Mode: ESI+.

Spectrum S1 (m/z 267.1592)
peaks = [(165.1274,1000,"C11H17O+"),(267.1586,682,"C15H23O4+ precursor"),(249.1483,594,"C15H21O3+ loss of H2O"),(103.0389,314,"C4H7O3+"),(193.0858,271,"C11H13O3+ loss of C4H10O"),(109.1012,206,"C8H13+"),(107.0855,162,"C8H11+"),(207.1378,161,"C13H19O2+ loss of C2H4O2"),(109.0648,158,"C7H9O+"),(95.0491,153,"C6H7O+"),(121.1011,145),(147.1167,139,"C11H15+"),(95.0855,125,"C7H11+"),(119.0855,121,"C9H11+"),(145.1011,118,"C11H13+"),(81.0700,116,"C6H9+"),(133.1011,113),(105.0699,104,"C8H9+"),(93.0699,95,"C7H9+"),(163.1118,90,"C11H15O+"),(231.1381,90,"C15H19O2+ loss of 2 H2O"),(151.0753,83,"C9H11O2+"),(226.2529,81),(189.1273,80,"C13H17O+ loss of C2H6O3"),(123.0804,80,"C8H11O+"),(161.1324,79,"C12H17+"),(235.1324,77,"C14H19O3+ loss of CH4O"),(221.1530,75,"C14H21O2+ loss of CH2O2")]
ID: Ion formula C15H23O4+; adduct and structure open. Confidence 1.00. RT = 8.6 min

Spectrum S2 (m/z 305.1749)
peaks = [(305.1750,1000,"C18H25O4+ precursor"),(287.1647,636,"C18H23O3+ loss of H2O"),(137.0597,599,"C8H9O2+"),(163.0753,450,"C10H11O2+"),(201.0909,427,"C13H13O2+"),(107.0855,356,"C8H11+"),(271.1692,319),(259.1693,298,"C17H23O2+ loss of CH2O2"),(201.1272,273,"C14H17O+"),(109.1012,265,"C8H13+"),(125.0960,253,"C8H13O+"),(247.1328,252,"C15H19O3+ loss of C3H6O"),(99.0441,243,"C5H7O2+"),(229.1225,232,"C15H17O2+ loss of C3H8O2"),(169.1223,220,"C10H17O2+"),(121.1011,208),(109.0649,204,"C7H9O+"),(245.1535,199,"C16H21O2+ loss of C2H4O2"),(95.0855,195,"C7H11+"),(145.1011,189,"C11H13+"),(93.0699,187,"C7H9+"),(119.0855,180,"C9H11+"),(113.0597,179,"C6H9O2+"),(111.0804,175,"C7H11O+"),(149.0961,171,"C10H13O+"),(133.1012,167),(135.0804,167,"C9H11O+"),(159.1169,166,"C12H15+")]
ID: Ion formula C18H25O4+; adduct and structure open. Confidence 0.99. RT = 8.7 min

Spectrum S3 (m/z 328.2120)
peaks = [(116.0706,1000,"C5H10NO2+"),(328.2120,368,"C17H30NO5+ precursor"),(282.2065,287,"C16H28NO3+ loss of CH2O2"),(153.0910,145,"C9H13O2+"),(114.0550,131,"C5H8NO2+"),(310.2025,119),(149.1325,105,"C11H17+"),(195.1380,99,"C12H19O2+"),(81.0700,97,"C6H9+"),(95.0855,88,"C7H11+"),(177.1273,80,"C12H17O+"),(107.0856,75,"C8H11+"),(265.1799,71,"C16H25O3+ loss of CH5NO2"),(93.0699,67,"C7H9+"),(292.1916,67,"C17H26NO3+ loss of 2 H2O"),(311.1865,51),(109.1013,51,"C8H13+"),(264.1956,51,"C16H26NO2+ loss of CH2O2 + H2O"),(107.0492,49,"C7H7O+"),(167.1429,43,"C11H19O+"),(121.1012,42),(83.0857,38),(98.0600,35),(79.0544,32),(293.1747,32),(275.2003,31),(125.0960,30),(111.0442,29)]
ID: Ion formula C17H30NO5+; adduct and structure open. Class: Carboxylic acids and derivatives. Confidence 1.00. RT = 8.8 min

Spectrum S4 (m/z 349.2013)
peaks = [(349.1996,1000,"C20H29O5+ precursor"),(331.1903,647,"C20H27O4+ loss of H2O"),(107.0855,530,"C8H11+"),(109.1011,479,"C8H13+"),(119.0854,445,"C9H11+"),(93.0699,443,"C7H9+"),(145.1010,427,"C11H13+"),(81.0700,419,"C6H9+"),(313.1797,416,"C20H25O3+ loss of 2 H2O"),(133.1010,412),(95.0855,404,"C7H11+"),(159.1167,396,"C12H15+"),(135.0804,379,"C9H11O+"),(285.1848,374,"C19H25O2+ loss of CH2O2 + H2O"),(121.1011,371),(171.1167,362,"C13H15+"),(313.2163,358),(105.0699,354,"C8H9+"),(131.0854,352,"C10H11+"),(85.0649,351,"C5H9O+"),(157.1012,345,"C12H13+"),(123.0804,339,"C8H11O+"),(271.1692,311,"C18H23O2+ loss of C2H6O3"),(149.0961,308,"C10H13O+"),(331.2272,296),(147.1167,293,"C11H15+"),(197.1322,290,"C15H17+"),(109.0647,290,"C7H9O+")]
ID: Ion formula C20H29O5+; adduct and structure open. Confidence 1.00. RT = 8.7 min

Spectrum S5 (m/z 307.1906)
peaks = [(307.1897,1000,"C18H27O4+ precursor"),(99.0440,591,"C5H7O2+"),(233.1535,585,"C15H21O2+ loss of C3H6O2"),(289.1795,582,"C18H25O3+ loss of H2O"),(141.0909,477,"C8H13O2+"),(81.0700,464,"C6H9+"),(133.1012,420),(107.0855,381,"C8H11+"),(95.0855,356,"C7H11+"),(119.0855,348,"C9H11+"),(109.0648,294,"C7H9O+"),(247.1693,289,"C16H23O2+ loss of C2H4O2"),(189.1274,280,"C13H17O+"),(121.1012,273),(145.1012,263,"C11H13+"),(109.1012,262,"C8H13+"),(151.1117,255,"C10H15O+"),(93.0699,255,"C7H9+"),(149.0961,243,"C10H13O+"),(123.0803,242,"C8H11O+"),(105.0699,239,"C8H9+"),(135.0804,237,"C9H11O+"),(159.1168,228,"C12H15+"),(147.1168,217,"C11H15+"),(271.1689,210,"C18H23O2+ loss of 2 H2O"),(249.1479,201,"C15H21O3+ loss of C3H6O"),(131.0855,198,"C10H11+"),(171.1168,195,"C13H15+")]
ID: Ion formula C18H27O4+; adduct and structure open. Confidence 1.00. RT = 8.7 min

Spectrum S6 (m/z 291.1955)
peaks = [(291.1954,1000,"C18H27O3+ precursor"),(151.0754,859,"C9H11O2+"),(99.0441,773,"C5H7O2+"),(273.1850,653,"C18H25O2+ loss of H2O"),(207.1380,642,"C13H19O2+ loss of C5H8O"),(189.1273,495,"C13H17O+"),(135.0804,465,"C9H11O+"),(109.0648,414,"C7H9O+"),(233.1538,406,"C15H21O2+ loss of C3H6O"),(111.0804,393,"C7H11O+"),(215.1432,391,"C15H19O+ loss of C3H8O2"),(95.0855,385,"C7H11+"),(107.0856,372,"C8H11+"),(121.1012,356),(133.1012,336),(145.1012,315,"C11H13+"),(109.1012,298,"C8H13+"),(119.0855,292,"C9H11+"),(123.0805,288,"C8H11O+"),(255.1743,284,"C18H23O+ loss of 2 H2O"),(191.1429,284,"C13H19O+"),(173.1326,281,"C13H17+"),(157.1012,273,"C12H13+"),(93.0699,270,"C7H9+"),(163.1118,270,"C11H15O+"),(95.0492,264,"C6H7O+"),(171.1168,260,"C13H15+"),(161.0961,240,"C11H13O+")]
ID: Ion formula C18H27O3+; adduct and structure open. Confidence 0.99. RT = 8.6 min

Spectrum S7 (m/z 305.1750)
peaks = [(305.1745,1000,"C18H25O4+ precursor"),(287.1643,418,"C18H23O3+ loss of H2O"),(107.0855,221,"C8H11+"),(271.1693,180),(109.1012,169,"C8H13+"),(95.0855,167,"C7H11+"),(119.0856,165,"C9H11+"),(145.1012,158,"C11H13+"),(161.0961,156,"C11H13O+"),(201.0910,155,"C13H13O2+"),(159.0805,151,"C11H11O+"),(81.0700,135,"C6H9+"),(173.0959,132,"C12H13O+"),(245.1535,131,"C16H21O2+ loss of C2H4O2"),(109.0648,131,"C7H9O+"),(93.0699,129,"C7H9+"),(133.1011,128),(105.0699,124,"C8H9+"),(121.1012,123),(147.0803,118,"C10H11O+"),(135.0804,117,"C9H11O+"),(188.0342,115),(97.0648,111,"C6H9O+"),(123.0804,109,"C8H11O+"),(269.1536,107,"C18H21O2+ loss of 2 H2O"),(159.1168,107,"C12H15+"),(135.1167,106,"C10H15+"),(259.1695,106,"C17H23O2+ loss of CH2O2")]
ID: Ion formula C18H25O4+; adduct and structure open. Confidence 0.99. RT = 8.5 min

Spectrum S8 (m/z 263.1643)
peaks = [(263.1640,1000,"C16H23O3+ precursor"),(177.1273,436,"C12H17O+ loss of C4H6O2"),(161.0961,346,"C11H13O+"),(245.1535,249,"C16H21O2+ loss of H2O"),(133.1011,246),(119.0856,209,"C9H11+"),(109.0284,185),(109.1012,183,"C8H13+"),(105.0699,164,"C8H9+"),(217.1226,148),(205.1223,147,"C13H17O2+ loss of C3H6O"),(175.1117,144,"C12H15O+ loss of C4H8O2"),(145.1011,141,"C11H13+"),(157.1012,141,"C12H13+"),(107.0855,137,"C8H11+"),(159.1168,135,"C12H15+"),(185.1324,133,"C14H17+ loss of C2H6O3"),(203.1431,131,"C14H19O+ loss of C2H4O2"),(147.0803,124,"C10H11O+"),(217.1582,110,"C15H21O+ loss of CH2O2"),(149.0961,100,"C10H13O+"),(121.1011,96),(135.0803,96,"C9H11O+"),(95.0855,94,"C7H11+"),(93.0699,94,"C7H9+"),(203.1064,88),(137.0961,87,"C9H13O+"),(81.0700,85,"C6H9+")]
ID: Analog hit: Dihydroartemisinin | CC1CCC2C(C)C(O)OC3OC4(C)CCC1C32OO4 | [M+H-2H2O]+ | delta +14.0157 | +CH2. Ion formula C16H23O3+. Treat the relationship as a lead only. RT = 8.6 min

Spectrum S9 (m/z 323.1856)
peaks = [(109.1012,1000,"C8H13+"),(119.0855,876,"C9H11+"),(107.0855,844,"C8H11+"),(121.1012,832),(95.0856,826,"C7H11+"),(115.0754,809,"C6H11O2+"),(81.0700,781,"C6H9+"),(99.0441,778,"C5H7O2+"),(93.0699,763,"C7H9+"),(305.1752,759,"C18H25O4+ loss of H2O"),(133.1011,752),(97.0649,747,"C6H9O+"),(161.0961,732,"C11H13O+"),(287.1644,692,"C18H23O3+ loss of 2 H2O"),(323.1871,631,"C18H27O5+ precursor"),(109.0648,605,"C7H9O+"),(305.2571,574),(145.1011,552,"C11H13+"),(280.0840,539),(179.1066,523,"C11H15O2+"),(105.0699,523,"C8H9+"),(149.0961,516,"C10H13O+"),(123.0805,515,"C8H11O+"),(159.1168,484,"C12H15+"),(85.0649,460,"C5H9O+"),(135.0803,456,"C9H11O+"),(147.1168,455,"C11H15+"),(135.1167,442,"C10H15+")]
ID: Best ion formula, uncertain: C18H27O5+. Confidence 0.65. RT = 8.6 min

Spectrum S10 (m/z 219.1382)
peaks = [(149.0597,1000,"C9H9O2+ loss of C5H10"),(219.1378,750,"C14H19O2+ precursor"),(163.0753,140,"C10H11O2+ loss of C4H8"),(201.1272,122,"C14H17O+ loss of H2O"),(159.1168,94,"C12H15+ loss of C2H4O2"),(173.1325,91,"C13H17+ loss of CH2O2"),(121.1011,79),(145.1011,62,"C11H13+ loss of C3H6O2"),(105.0335,58,"C7H5O+"),(131.0854,57,"C10H11+ loss of C4H8O2"),(161.0960,56,"C11H13O+ loss of C3H6O"),(177.1273,56,"C12H17O+ loss of C2H2O"),(201.0907,49),(135.0803,44,"C9H11O+ loss of C5H8O"),(183.1169,44,"C14H15+ loss of 2 H2O"),(121.0648,43,"C8H9O+ loss of C6H10O"),(105.0698,42,"C8H9+"),(107.0855,39),(159.0806,38),(93.0699,38),(133.1011,35),(119.0854,35),(191.1428,34),(109.1012,31),(81.0700,27),(95.0855,27),(177.0910,27),(173.0962,25)]
ID: Ion formula C14H19O2+; adduct and structure open. Confidence 1.00. RT = 8.5 min

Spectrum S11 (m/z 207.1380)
peaks = [(207.1380,1000,"C13H19O2+ precursor"),(137.0597,869,"C8H9O2+ loss of C5H10"),(151.0754,408,"C9H11O2+ loss of C4H8"),(109.0648,325,"C7H9O+ loss of C6H10O"),(149.0961,276,"C10H13O+ loss of C3H6O"),(189.0910,275),(109.1012,235,"C8H13+ loss of C5H6O2"),(147.1168,219,"C11H15+ loss of C2H4O2"),(189.1272,208,"C13H17O+ loss of H2O"),(121.1012,152),(165.1273,151,"C11H17O+ loss of C2H2O"),(107.0855,148,"C8H11+"),(123.1168,144,"C9H15+ loss of C4H4O2"),(119.0855,142,"C9H11+ loss of C4H8O2"),(131.0855,135,"C10H11+ loss of C3H8O2"),(85.0285,129,"C4H5O2+"),(161.1325,107,"C12H17+ loss of CH2O2"),(105.0698,105,"C8H9+"),(147.0804,99,"C10H11O+ loss of C3H8O"),(81.0700,95,"C6H9+"),(171.1168,85,"C13H15+ loss of 2 H2O"),(95.0855,84,"C7H11+"),(123.0804,83,"C8H11O+ loss of C5H8O"),(133.1011,78),(97.0648,66,"C6H9O+"),(93.0699,64,"C7H9+"),(161.0961,62,"C11H13O+ loss of C2H6O"),(133.0648,57,"C9H9O+ loss of C4H10O")]
ID: Ion formula C13H19O2+; adduct and structure open. Confidence 1.00. RT = 8.5 min

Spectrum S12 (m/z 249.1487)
peaks = [(249.1484,1000,"C15H21O3+ precursor"),(221.1536,827,"C14H21O2+ loss of CO"),(161.1325,557,"C12H17+ loss of C3H4O3"),(105.0699,526,"C8H9+"),(135.0440,458,"C8H7O2+"),(91.0542,449,"C7H7+"),(203.1430,416,"C14H19O+ loss of CH2O2"),(177.0910,332,"C11H13O2+ loss of C4H8O"),(231.1380,310,"C15H19O2+ loss of H2O"),(131.0856,279,"C10H11+"),(119.0855,261,"C9H11+"),(149.0598,218,"C9H9O2+"),(145.1012,203,"C11H13+"),(189.1273,193,"C13H17O+ loss of C2H4O2"),(133.1011,188),(147.0804,181,"C10H11O+"),(161.0961,175,"C11H13O+ loss of C4H8O2"),(107.0855,147,"C8H11+"),(175.1481,135,"C13H19+ loss of C2H2O3"),(93.0698,134,"C7H9+"),(149.0961,117,"C10H13O+"),(95.0855,117,"C7H11+"),(185.1326,111,"C14H17+ loss of CH2O2 + H2O"),(151.0389,111,"C8H7O3+ loss of C7H14"),(175.0755,109,"C11H11O2+ loss of C4H10O"),(143.0854,107,"C11H11+"),(135.0803,105,"C9H11O+"),(171.1168,104,"C13H15+ loss of C2H6O3")]
ID: Ion formula C15H21O3+; adduct and structure open. Confidence 1.00. RT = 8.7 min

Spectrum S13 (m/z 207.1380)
peaks = [(207.1379,1000,"C13H19O2+ precursor"),(147.1168,163,"C11H15+ loss of C2H4O2"),(137.0597,130,"C8H9O2+ loss of C5H10"),(119.0855,115,"C9H11+ loss of C4H8O2"),(189.1273,80,"C13H17O+ loss of H2O"),(151.0754,65,"C9H11O2+ loss of C4H8"),(171.1168,65,"C13H15+ loss of 2 H2O"),(105.0699,57,"C8H9+"),(161.1325,56,"C12H17+ loss of CH2O2"),(165.1274,55,"C11H17O+ loss of C2H2O"),(121.1011,52),(149.0961,39,"C10H13O+ loss of C3H6O"),(133.1011,35),(107.0855,35,"C8H11+"),(81.0700,34,"C6H9+"),(137.1324,33,"C10H17+ loss of C3H2O2"),(95.0855,32,"C7H11+"),(109.0648,30,"C7H9O+ loss of C6H10O"),(145.1011,26,"C11H13+ loss of C2H6O2"),(93.0699,25,"C7H9+"),(123.1167,24,"C9H15+ loss of C4H4O2"),(147.0804,24,"C10H11O+ loss of C3H8O"),(123.0804,23,"C8H11O+ loss of C5H8O"),(161.0963,21,"C11H13O+ loss of C2H6O"),(95.0492,21,"C6H7O+"),(163.1116,21,"C11H15O+ loss of C2H4O"),(109.1012,19,"C8H13+ loss of C5H6O2"),(135.1167,17,"C10H15+ loss of C3H4O2")]
ID: Ion formula C13H19O2+; adduct and structure open. Confidence 1.00. RT = 8.6 min

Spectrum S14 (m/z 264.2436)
peaks = [(264.2432,1000,"C16H30N3+ precursor"),(196.1805,421,"C11H22N3+ loss of C5H8"),(128.1180,347,"C6H14N3+"),(154.1590,10)]
ID: Ion formula C16H30N3+; adduct and structure open. Confidence 0.98. RT = 8.6 min

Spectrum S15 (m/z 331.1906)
peaks = [(331.1897,1000,"C20H27O4+ precursor"),(313.1799,550,"C20H25O3+ loss of H2O"),(267.1743,422,"C19H23O+ loss of CH2O2 + H2O"),(85.0285,346,"C4H5O2+"),(285.1849,333,"C19H25O2+ loss of CH2O2"),(95.0855,269,"C7H11+"),(315.0497,263),(109.1012,236,"C8H13+"),(295.1694,236,"C20H23O2+ loss of 2 H2O"),(81.0700,230,"C6H9+"),(107.0855,214,"C8H11+"),(189.0546,199,"C11H9O3+"),(119.0854,180,"C9H11+"),(161.0597,168,"C10H9O2+"),(121.1011,168),(175.0391,166,"C10H7O3+"),(93.0699,163,"C7H9+"),(123.1169,162,"C9H15+"),(145.1010,162,"C11H13+"),(133.1011,161),(135.0804,157,"C9H11O+"),(313.1437,157),(105.0699,155,"C8H9+"),(161.0960,153,"C11H13O+"),(159.1170,152,"C12H15+"),(157.1012,142,"C12H13+"),(109.0648,139,"C7H9O+"),(271.1693,136,"C18H23O2+ loss of C2H4O2")]
ID: Ion formula C20H27O4+; adduct and structure open. Confidence 0.99. RT = 8.5 min

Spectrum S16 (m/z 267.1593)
peaks = [(235.1329,1000,"C14H19O3+ loss of CH4O"),(175.1117,446,"C12H15O+ loss of C3H8O3"),(109.1012,255,"C8H13+"),(99.0440,251,"C5H7O2+"),(193.1221,206,"C12H17O2+ loss of C3H6O2"),(189.1272,178,"C13H17O+ loss of C2H6O3"),(267.1586,156,"C15H23O4+ precursor"),(147.1167,147,"C11H15+"),(133.1011,137),(119.0854,122,"C9H11+"),(249.1476,120,"C15H21O3+ loss of H2O"),(151.0753,116,"C9H11O2+"),(250.1521,111),(107.0854,107,"C8H11+"),(222.1571,105),(105.0698,99,"C8H9+"),(161.1324,97,"C12H17+"),(207.1377,95,"C13H19O2+ loss of C2H4O2"),(81.0700,95,"C6H9+"),(123.0440,93,"C7H7O2+"),(171.1166,88,"C13H15+ loss of C2H8O4"),(121.1011,88),(165.0910,87,"C10H13O2+"),(95.0855,84,"C7H11+"),(93.0699,80,"C7H9+"),(137.0960,78,"C9H13O+"),(123.0803,76,"C8H11O+"),(109.0647,72,"C7H9O+")]
ID: Ion C15H23O4+, likely [M+H]+ of C15H22O4; structure open. Confidence 0.90. RT = 8.7 min

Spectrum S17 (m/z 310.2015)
peaks = [(116.0706,1000,"C5H10NO2+"),(292.1909,267,"C17H26NO3+ loss of H2O"),(93.0699,191,"C7H9+"),(310.2037,170,"C17H28NO4+ precursor"),(135.1167,130,"C10H15+"),(81.0700,128,"C6H9+"),(95.0855,113,"C7H11+"),(177.1273,113,"C12H17O+"),(292.1346,105),(107.0855,99,"C8H11+"),(132.0655,84,"C5H10NO3+"),(114.0550,82,"C5H8NO2+"),(275.1651,76),(159.1168,74,"C12H15+"),(264.1958,73,"C16H26NO2+ loss of CH2O2"),(133.1011,72),(109.1013,70,"C8H13+"),(135.0804,65,"C9H11O+"),(119.0855,62,"C9H11+"),(121.1011,62),(83.0493,61,"C5H7O+"),(278.1765,60),(149.1323,58,"C11H17+"),(79.0545,56,"C6H7+"),(293.1757,50),(275.2014,50),(232.0607,50),(105.0698,49,"C8H9+")]
ID: Ion formula C17H28NO4+; adduct and structure open. Confidence 1.00. RT = 8.5 min

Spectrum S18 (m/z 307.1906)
peaks = [(289.1796,1000,"C18H25O3+ loss of H2O"),(307.1896,631,"C18H27O4+ precursor"),(107.0855,394,"C8H11+"),(109.1012,355),(205.1223,336,"C13H17O2+"),(271.1693,325,"C18H23O2+ loss of 2 H2O"),(95.0855,302,"C7H11+"),(119.0855,292,"C9H11+"),(81.0701,282,"C6H9+"),(133.1011,266),(109.0648,265,"C7H9O+"),(145.1012,260,"C11H13+"),(261.1850,256,"C17H25O2+ loss of CH2O2"),(135.0804,251,"C9H11O+"),(121.1011,247),(159.1168,242),(247.1694,229,"C16H23O2+ loss of C2H4O2"),(125.0961,227,"C8H13O+"),(93.0699,223,"C7H9+"),(99.0441,214),(149.0961,213,"C10H13O+"),(105.0699,212,"C8H9+"),(163.1119,206,"C11H15O+"),(243.1742,201,"C17H23O+ loss of CH2O2 + H2O"),(95.0491,197,"C6H7O+"),(123.0804,193,"C8H11O+"),(147.1167,180,"C11H15+"),(187.1118,179)]
ID: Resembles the [M+H-2H2O]+ spectrum of Dihydroartemisinin (CC1CCC2C(C)C(O)OC3OC4(C)CCC1C32OO4, m/z 249.1485); the precursor differs by +C3H6O. Ion formula C18H27O4+. Treat the relationship as a lead only. RT = 8.5 min

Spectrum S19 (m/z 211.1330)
peaks = [(151.1117,1000,"C10H15O+ loss of C2H4O2"),(123.0804,522,"C8H11O+ loss of C4H8O2"),(179.1066,233,"C11H15O2+ loss of CH4O"),(211.1322,203,"C12H19O3+ precursor"),(109.0648,117,"C7H9O+"),(133.1011,71),(123.1167,67,"C9H15+ loss of C3H4O3"),(81.0700,67,"C6H9+"),(165.1273,54,"C11H17O+ loss of CH2O2"),(95.0855,44,"C7H11+"),(109.1012,42,"C8H13+"),(105.0699,38),(107.0855,38),(193.1222,35),(95.0492,24)]
ID: Ion C12H19O3+, likely [M+H]+ of C12H18O3; structure open. Confidence 0.89. RT = 8.7 min.
Ranked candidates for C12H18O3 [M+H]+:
- Jasmonic acid, CCC=CCC1C(=O)CCC1CC(=O)O (21%)
- CCCc1oc(CCC(=O)O)c(C)c1C (in silico) (9%)
- not listed (70%)

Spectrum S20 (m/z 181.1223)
peaks = [(181.1221,1000,"C11H17O2+ precursor"),(163.1117,257,"C11H15O+ loss of H2O"),(135.1167,209,"C10H15+ loss of CH2O2"),(121.1011,146),(107.0855,121,"C8H11+ loss of C3H6O2"),(125.0596,89,"C7H9O2+ loss of C4H8"),(93.0699,67,"C7H9+ loss of C4H8O2"),(145.1011,59,"C11H13+ loss of 2 H2O"),(95.0855,56,"C7H11+ loss of C4H6O2"),(139.0753,37,"C8H11O2+ loss of C3H6"),(81.0700,36,"C6H9+"),(123.0803,32,"C8H11O+ loss of C3H6O"),(83.0492,30),(121.0647,28,"C8H9O+ loss of C3H8O"),(97.0648,26,"C6H9O+ loss of C5H8O"),(135.0806,24),(79.0544,23,"C6H7+"),(119.0854,18,"C9H11+ loss of C2H6O2"),(153.1272,17,"C10H17O+ loss of CO"),(95.0491,16),(123.1167,14),(109.1010,14,"C8H13+ loss of C3H4O2"),(105.0697,13,"C8H9+ loss of C3H8O2"),(111.0440,12,"C6H7O2+ loss of C5H10"),(85.0649,12),(137.1324,12,"C10H17+ loss of CO2"),(139.1116,11),(91.0540,11,"C7H7+ loss of C4H10O2")]
ID: Level 2: Dihydroactinidiolide | C11H16O2 | [M+H]+ | CC1(C)CCCC2(C)OC(=O)C=C12. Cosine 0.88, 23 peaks. RT = 8.4 min

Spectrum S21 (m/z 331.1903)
peaks = [(113.0597,1000,"C6H9O2+"),(331.1902,599,"C20H27O4+ precursor"),(313.1802,246,"C20H25O3+ loss of H2O"),(285.1853,200,"C19H25O2+ loss of CH2O2"),(107.0855,165,"C8H11+"),(145.1012,156,"C11H13+"),(119.0855,148,"C9H11+"),(133.1011,134),(121.1012,127),(135.0803,125,"C9H11O+"),(95.0856,122,"C7H11+"),(81.0700,122,"C6H9+"),(109.1012,120,"C8H13+"),(173.0962,120,"C12H13O+"),(105.0699,118,"C8H9+"),(159.0806,115,"C11H11O+"),(267.1746,115,"C19H23O+ loss of CH2O2 + H2O"),(93.0699,114,"C7H9+"),(268.1416,111),(157.1011,108,"C12H13+"),(95.0492,108,"C6H7O+"),(161.0961,107,"C11H13O+"),(159.1168,105,"C12H15+"),(149.0962,101,"C10H13O+"),(230.1173,101),(109.0648,99,"C7H9O+"),(123.0804,95,"C8H11O+"),(271.1685,95,"C18H23O2+ loss of C2H4O2")]
ID: Ion formula C20H27O4+; adduct and structure open. Confidence 1.00. RT = 8.6 min

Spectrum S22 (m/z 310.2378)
peaks = [(293.2109,1000,"C18H29O3+ loss of NH3"),(219.1380,512),(275.2005,502,"C18H27O2+ loss of H2O + NH3"),(237.1484,320,"C14H21O3+ loss of C4H11N"),(113.0960,248,"C7H13O+"),(95.0855,214,"C7H11+"),(137.0960,147,"C9H13O+"),(193.1222,139,"C12H17O2+"),(199.1479,137,"C15H19+"),(81.0700,117,"C6H9+"),(121.1011,106),(175.1117,101),(257.1898,96,"C18H25O+ loss of 2 H2O + NH3"),(135.0803,96,"C9H11O+"),(159.1166,92,"C12H15+"),(133.1011,90),(201.1272,83),(85.0648,80,"C5H9O+"),(161.0960,77,"C11H13O+"),(95.0491,75,"C6H7O+"),(149.0961,67,"C10H13O+"),(173.1324,67),(147.1167,63,"C11H15+"),(93.0698,62,"C7H9+"),(119.0855,57,"C9H11+"),(217.1587,57,"C15H21O+ loss of C3H11NO2"),(155.1066,56,"C9H15O2+"),(107.0855,54,"C8H11+")]
ID: Ion C18H32NO3+, likely [M+NH4]+ of C18H28O3; structure open. Confidence 0.88. RT = 8.7 min

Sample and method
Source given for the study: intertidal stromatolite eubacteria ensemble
Acquired on: Q Exactive
Preparation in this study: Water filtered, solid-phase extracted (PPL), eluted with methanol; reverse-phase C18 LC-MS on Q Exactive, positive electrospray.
Site: S8
Material: pool water (dissolved organic matter)
Method: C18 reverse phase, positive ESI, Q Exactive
Extract: methanol (100%)
Setting: stromatolite barrage pool
Study: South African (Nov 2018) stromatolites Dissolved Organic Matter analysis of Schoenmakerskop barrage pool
